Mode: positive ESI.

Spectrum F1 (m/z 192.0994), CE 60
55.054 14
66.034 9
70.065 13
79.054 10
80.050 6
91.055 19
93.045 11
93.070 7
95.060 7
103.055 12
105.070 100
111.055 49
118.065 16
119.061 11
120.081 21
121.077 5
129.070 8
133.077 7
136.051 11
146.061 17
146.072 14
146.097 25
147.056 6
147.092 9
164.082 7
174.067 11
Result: The ion is C11H14NO2+.
Annotated peaks: 55.054 C4H7+; 66.034 C4H4N+; 70.065 C4H8N+; 79.054 C6H7+; 80.050 C5H6N+; 91.055 C7H7+; 93.070 C7H9+ loss of C4H5NO2; 103.055 C8H7+ loss of C3H7NO2; 105.070 C8H9+ loss of C3H5NO2; 118.065 C8H8N+ loss of C3H6O2; 120.081 C8H10N+ loss of C3H4O2; 129.070 C10H9+ loss of CH5NO2; 146.061 C9H8NO+ loss of C2H6O; 146.097 C10H12N+ loss of CH2O2

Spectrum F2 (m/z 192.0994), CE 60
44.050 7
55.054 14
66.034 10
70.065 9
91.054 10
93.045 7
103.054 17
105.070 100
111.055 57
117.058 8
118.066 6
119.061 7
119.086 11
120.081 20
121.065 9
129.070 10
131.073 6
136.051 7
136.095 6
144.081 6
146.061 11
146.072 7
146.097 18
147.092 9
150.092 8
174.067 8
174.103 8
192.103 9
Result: The ion is C11H14NO2+.
Annotated peaks: 44.050 C2H6N+; 55.054 C4H7+; 66.034 C4H4N+; 70.065 C4H8N+; 91.054 C7H7+; 103.054 C8H7+ loss of C3H7NO2; 105.070 C8H9+ loss of C3H5NO2; 118.066 C8H8N+ loss of C3H6O2; 119.086 C9H11+ loss of C2H3NO2; 120.081 C8H10N+ loss of C3H4O2; 121.065 C8H9O+ loss of C3H5NO; 129.070 C10H9+ loss of CH5NO2; 144.081 C10H10N+ loss of CH4O2; 146.061 C9H8NO+ loss of C2H6O; 146.097 C10H12N+ loss of CH2O2; 150.092 C9H12NO+ loss of C2H2O; 192.103 precursor

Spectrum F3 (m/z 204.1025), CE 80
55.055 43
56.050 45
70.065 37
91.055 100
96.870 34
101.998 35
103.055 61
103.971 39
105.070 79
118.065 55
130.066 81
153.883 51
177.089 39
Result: The ion is C12H14NO2+.
Annotated peaks: 55.055 C4H7+; 56.050 C3H6N+; 70.065 C4H8N+; 91.055 C7H7+; 103.055 C8H7+; 105.070 C8H9+ loss of C4H5NO2; 118.065 C8H8N+ loss of C4H6O2; 130.066 C9H8N+ loss of C3H6O2

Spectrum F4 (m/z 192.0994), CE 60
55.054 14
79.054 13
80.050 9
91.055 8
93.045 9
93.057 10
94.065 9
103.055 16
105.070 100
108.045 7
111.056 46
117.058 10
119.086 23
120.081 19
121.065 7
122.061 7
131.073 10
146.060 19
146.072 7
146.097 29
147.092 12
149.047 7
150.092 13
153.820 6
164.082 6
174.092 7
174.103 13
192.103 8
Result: The ion is C11H14NO2+.
Annotated peaks: 55.054 C4H7+; 79.054 C6H7+; 80.050 C5H6N+; 91.055 C7H7+; 93.057 C6H7N+•; 94.065 C6H8N+ loss of C5H6O2; 103.055 C8H7+ loss of C3H7NO2; 105.070 C8H9+ loss of C3H5NO2; 108.045 C6H6NO+ loss of C5H8O; 117.058 C8H7N+•; 119.086 C9H11+ loss of C2H3NO2; 120.081 C8H10N+ loss of C3H4O2; 121.065 C8H9O+ loss of C3H5NO; 122.061 C7H8NO+ loss of C4H6O; 146.060 C9H8NO+ loss of C2H6O; 146.097 C10H12N+ loss of CH2O2; 150.092 C9H12NO+ loss of C2H2O; 174.092 C11H12NO+ loss of H2O; 192.103 precursor

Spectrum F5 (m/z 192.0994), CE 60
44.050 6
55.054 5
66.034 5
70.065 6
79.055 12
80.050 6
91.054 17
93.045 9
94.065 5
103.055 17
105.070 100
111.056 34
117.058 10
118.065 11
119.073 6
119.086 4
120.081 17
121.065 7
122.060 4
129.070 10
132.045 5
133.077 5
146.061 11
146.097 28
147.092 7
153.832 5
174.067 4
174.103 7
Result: The ion is C11H14NO2+.
Annotated peaks: 44.050 C2H6N+; 55.054 C4H7+; 66.034 C4H4N+; 70.065 C4H8N+; 79.055 C6H7+; 80.050 C5H6N+; 91.054 C7H7+; 94.065 C6H8N+ loss of C5H6O2; 103.055 C8H7+ loss of C3H7NO2; 105.070 C8H9+ loss of C3H5NO2; 118.065 C8H8N+ loss of C3H6O2; 119.086 C9H11+ loss of C2H3NO2; 120.081 C8H10N+ loss of C3H4O2; 121.065 C8H9O+ loss of C3H5NO; 122.060 C7H8NO+ loss of C4H6O; 129.070 C10H9+ loss of CH5NO2; 132.045 C8H6NO+ loss of C3H8O; 146.061 C9H8NO+ loss of C2H6O; 146.097 C10H12N+ loss of CH2O2

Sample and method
Species: Bacteroides uniformis
Acquired on: Thermo Orbitrap Exploris 480
Medium: tryptic soy broth
Material: culture supernatant
Strain: strain A6
Sample: sample source: Human gut bacteria; condition: MECFS; chromatography: Reversed phase; CORTECS UPLC T3 (50 x 2.1mm, 1.6um)
Study: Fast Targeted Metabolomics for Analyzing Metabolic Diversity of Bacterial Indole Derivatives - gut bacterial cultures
